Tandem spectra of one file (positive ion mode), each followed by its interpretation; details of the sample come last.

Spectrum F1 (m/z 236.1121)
Intense, >30%	159.0647 [C7H11O4+ loss of C2H7NO2]	217.1952
Moderate, 10-30%	59.0498 [C3H7O+]	84.9601	89.0599 [C4H9O2+]	95.0859 [C7H11+]	101.0600 [C5H9O2+]	172.9429
Faint, <10%	57.0340 [C3H5O+]	57.0706 [C4H9+]	63.9752	79.9242	90.0237	91.9084	105.0334 [C7H5O+]	109.1012 [C8H13+]	113.0600 [C6H9O2+]	174.0846	188.0738	191.0593	218.1103
Interpretation: C9H18NO6+; most likely C9H14O6 as [M+NH4]+. No structure assigned. Observed at 440 s.
Ranked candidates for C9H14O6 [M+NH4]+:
- 1,1-diacetyloxypropan-2-yl acetate, CC(=O)OC(C)C(OC(C)=O)OC(C)=O 34%
- triacetin, CC(=O)OCC(COC(C)=O)OC(C)=O 19%
- 3,3-diacetyloxypropyl acetate, CC(=O)OCCC(OC(C)=O)OC(C)=O 4%
- other 43%

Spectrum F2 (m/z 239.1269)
Intense, >30%	59.0498 [C3H7O+]	105.0336 [C7H5O+]	163.0747 [C10H11O2+ loss of C3H8O2]
Moderate, 10-30%	149.0230
Faint, <10%	81.0704	89.0600 [C4H9O2+]	91.0546 [C7H7+]	97.9924	103.0755 [C5H11O2+]	119.0856	133.0213	149.0587 [C9H9O2+ loss of C4H10O2]	155.9834	175.1124	195.1203	221.1190
Interpretation: C13H19O4+; most likely C13H18O4 as [M+H]+. No structure assigned. Observed at 442 s.
Ranked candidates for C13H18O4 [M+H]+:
- 2-[2-(2-methoxyethoxy)ethoxy]-1-phenylethanone, COCCOCCOCC(=O)c1ccccc1 14%
- 1-(2-hydroxypropoxy)propan-2-yl benzoate, CC(O)COCC(C)OC(=O)c1ccccc1 9%
- other 77%

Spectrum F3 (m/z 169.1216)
Intense, >30%	81.0703 [C6H9+ loss of C4H8O2]	93.0701 [C7H9+ loss of C3H8O2]	107.0856 [C8H11+ loss of C2H6O2]	109.0648 [C7H9O+ loss of C3H8O]	109.1013 [C8H13+ loss of C2H4O2]	123.0803 [C8H11O+ loss of C2H6O]	123.1166 [C9H15+ loss of CH2O2]	128.9508	133.1009 [C10H13+ loss of 2 H2O]	151.1111 [C10H15O+ loss of H2O]
Moderate, 10-30%	67.0548 [C5H7+]	91.0546 [C7H7+ loss of C3H10O2]	95.0856 [C7H11+ loss of C3H6O2]	105.0701 [C8H9+ loss of C2H8O2]	111.0806 [C7H11O+ loss of C3H6O]	151.0753	169.1227 [precursor]
Faint, <10%	71.0496 [C4H7O+ loss of C6H10O]	96.9614	108.0892	111.0440 [C6H7O2+ loss of C4H10]	114.9716
Interpretation: C10H17O2+; most likely C10H16O2 as [M+H]+. No structure assigned. Observed at 436 s.

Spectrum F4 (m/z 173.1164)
Intense, >30%	67.0547 [C5H7+]	95.0857 [C7H11+ loss of C2H6O3]	97.0652 [C6H9O+ loss of C3H8O2]	109.1012 [C8H13+ loss of CH2O2 + H2O]	131.9299	132.0035	133.0071	150.0136	155.0701
Moderate, 10-30%	69.0704 [C5H9+]	71.0497 [C4H7O+]	81.0703 [C6H9+ loss of C3H8O3]	83.0494 [C5H7O+ loss of C4H10O2]	113.9403	122.0193	126.9721	127.0390	131.9507	137.0962 [C9H13O+ loss of 2 H2O]	139.1117	149.9609	155.1058 [C9H15O2+ loss of H2O]
Interpretation: C9H17O3+; most likely C9H16O3 as [M+H]+. No structure assigned. Observed at 434 s.

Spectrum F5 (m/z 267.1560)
Intense, >30%	98.9843	267.1559 [precursor]
Moderate, 10-30%	149.0230
Faint, <10%	89.8989	111.0801 [C7H11O+]	115.0751 [C6H11O2+]	155.8152	187.0970 [C9H15O4+ loss of C4H9Na]	195.1015	226.0524	249.1135	249.1460 [C13H22NaO3+ loss of H2O]	251.1066
Interpretation: Ion formula C13H24NaO4+; adduct and structure open. This ion alone may not settle the call. Observed at 433 s.

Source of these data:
The study covers: Bacteria, Fungi
Mass spectrometer: Q Exactive Plus
Setting: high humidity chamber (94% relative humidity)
Material: building material coupon swab
Title: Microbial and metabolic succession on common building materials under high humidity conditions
Keywords: metabolomics, built environment
Accession: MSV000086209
